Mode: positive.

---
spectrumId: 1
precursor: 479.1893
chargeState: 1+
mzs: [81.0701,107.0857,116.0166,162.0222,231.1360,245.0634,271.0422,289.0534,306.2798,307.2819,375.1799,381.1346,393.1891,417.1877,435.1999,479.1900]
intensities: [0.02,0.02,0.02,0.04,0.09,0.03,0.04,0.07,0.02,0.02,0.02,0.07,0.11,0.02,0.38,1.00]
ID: Likely formula C22H32O10 ([M+Na]+, ion C22H32NaO10+). Estimated probability 0.97. Eluted at 586 s.
Assigned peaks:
81.0701: C6H9+
107.0857: C8H11+
231.1360: C13H20NaO2+
245.0634: C8H14NaO7+
271.0422: C9H12NaO8+
289.0534: C9H14NaO9+ loss of C13H18O
393.1891: C19H30NaO7+ loss of C3H2O3
417.1877: C21H30NaO7+ loss of CH2O3
435.1999: C21H32NaO8+ loss of CO2
479.1900: C22H32NaO10+ (precursor)

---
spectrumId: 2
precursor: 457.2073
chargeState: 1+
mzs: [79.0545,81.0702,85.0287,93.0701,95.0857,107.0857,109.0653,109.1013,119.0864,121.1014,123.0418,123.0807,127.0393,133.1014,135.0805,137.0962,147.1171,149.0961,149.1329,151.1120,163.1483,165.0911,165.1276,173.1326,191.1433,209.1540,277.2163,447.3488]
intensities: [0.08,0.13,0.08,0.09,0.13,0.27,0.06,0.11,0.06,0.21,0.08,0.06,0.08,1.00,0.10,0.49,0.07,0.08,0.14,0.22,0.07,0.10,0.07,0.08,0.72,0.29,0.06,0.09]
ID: Likely formula C22H32O10 ([M+H]+, ion C22H33O10+). Class: Fatty Acyls. Estimated probability 0.95. Eluted at 586 s.
Assigned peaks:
79.0545: C6H7+
81.0702: C6H9+
85.0287: C4H5O2+
93.0701: C7H9+
95.0857: C7H11+
107.0857: C8H11+
109.0653: C7H9O+
109.1013: C8H13+
119.0864: C9H11+
121.1014: C9H13+
123.0807: C8H11O+
127.0393: C6H7O3+
133.1014: C10H13+
135.0805: C9H11O+
137.0962: C9H13O+
147.1171: C11H15+
149.0961: C10H13O+
149.1329: C11H17+
151.1120: C10H15O+
163.1483: C12H19+
165.0911: C10H13O2+
165.1276: C11H17O+
173.1326: C13H17+
191.1433: C13H19O+
209.1540: C13H21O2+
277.2163: C18H29O2+ loss of C4H4O8
Ranked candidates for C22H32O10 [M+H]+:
0.19 CC1=CC(=O)CC(C)(C)C1C=CC(C)OC1OC(COC(=O)CC(=O)O)C(O)C(O)C1O (in silico)
0.81 none of these

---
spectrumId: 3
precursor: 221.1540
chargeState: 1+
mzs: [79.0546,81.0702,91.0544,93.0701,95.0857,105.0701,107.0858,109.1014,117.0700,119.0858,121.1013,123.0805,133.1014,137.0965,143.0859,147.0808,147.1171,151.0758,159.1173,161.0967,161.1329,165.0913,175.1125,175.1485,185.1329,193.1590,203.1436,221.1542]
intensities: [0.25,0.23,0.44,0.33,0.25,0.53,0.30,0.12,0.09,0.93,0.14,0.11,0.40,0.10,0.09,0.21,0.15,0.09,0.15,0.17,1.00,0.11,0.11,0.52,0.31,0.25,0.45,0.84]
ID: Ion formula C14H21O2+; adduct and structure open. Estimated probability 1.00. Eluted at 593 s.
Assigned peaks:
79.0546: C6H7+ loss of C8H14O2
81.0702: C6H9+ loss of C8H12O2
91.0544: C7H7+ loss of C7H14O2
93.0701: C7H9+ loss of C7H12O2
95.0857: C7H11+ loss of C7H10O2
105.0701: C8H9+ loss of C6H12O2
107.0858: C8H11+ loss of C6H10O2
109.1014: C8H13+ loss of C6H8O2
117.0700: C9H9+ loss of C5H12O2
119.0858: C9H11+ loss of C5H10O2
121.1013: C9H13+ loss of C5H8O2
123.0805: C8H11O+ loss of C6H10O
133.1014: C10H13+ loss of C4H8O2
137.0965: C9H13O+ loss of C5H8O
143.0859: C11H11+ loss of C3H10O2
147.0808: C10H11O+ loss of C4H10O
147.1171: C11H15+ loss of C3H6O2
151.0758: C9H11O2+ loss of C5H10
159.1173: C12H15+ loss of C2H6O2
161.0967: C11H13O+ loss of C3H8O
161.1329: C12H17+ loss of C2H4O2
165.0913: C10H13O2+ loss of C4H8
175.1125: C12H15O+ loss of C2H6O
175.1485: C13H19+ loss of CH2O2
185.1329: C14H17+ loss of 2 H2O
193.1590: C13H21O+ loss of CO
203.1436: C14H19O+ loss of H2O
221.1542: C14H21O2+ (precursor)

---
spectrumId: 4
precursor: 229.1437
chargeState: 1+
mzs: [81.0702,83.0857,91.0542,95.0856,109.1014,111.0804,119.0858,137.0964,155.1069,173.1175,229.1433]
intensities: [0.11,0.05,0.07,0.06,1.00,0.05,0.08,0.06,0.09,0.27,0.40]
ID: Likely formula C12H20O4 ([M+H]+, ion C12H21O4+). Estimated probability 0.92. Eluted at 592 s.
Assigned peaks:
81.0702: C6H9+ loss of C6H12O4
83.0857: C6H11+ loss of C6H10O4
91.0542: C7H7+ loss of C5H14O4
95.0856: C7H11+ loss of C5H10O4
109.1014: C8H13+ loss of C4H8O4
111.0804: C7H11O+ loss of C5H10O3
119.0858: C9H11+ loss of C3H10O4
137.0964: C9H13O+ loss of C3H8O3
155.1069: C9H15O2+ loss of C3H6O2
173.1175: C9H17O3+ loss of C3H4O
229.1433: C12H21O4+ (precursor)

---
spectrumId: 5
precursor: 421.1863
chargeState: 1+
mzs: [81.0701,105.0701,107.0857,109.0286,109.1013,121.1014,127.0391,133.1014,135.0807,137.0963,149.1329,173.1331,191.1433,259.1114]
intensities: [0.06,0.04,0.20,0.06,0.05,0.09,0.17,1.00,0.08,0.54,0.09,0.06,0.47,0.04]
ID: Ion formula C22H29O8+; adduct and structure open. Estimated probability 0.93. Eluted at 584 s.
Assigned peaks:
81.0701: C6H9+
105.0701: C8H9+
107.0857: C8H11+
109.0286: C6H5O2+
109.1013: C8H13+
121.1014: C9H13+
127.0391: C6H7O3+
133.1014: C10H13+
135.0807: C9H11O+
137.0963: C9H13O+
149.1329: C11H17+
173.1331: C13H17+
191.1433: C13H19O+
259.1114: C19H15O+ loss of C3H14O7

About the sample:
Study organism: Solanum lycopersicum
Mass spectrometer: Q Exactive
Preparation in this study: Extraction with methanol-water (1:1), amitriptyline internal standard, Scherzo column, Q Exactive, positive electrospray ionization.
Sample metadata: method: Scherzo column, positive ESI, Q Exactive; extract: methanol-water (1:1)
Study: Tomato Endophyte Positive Mode
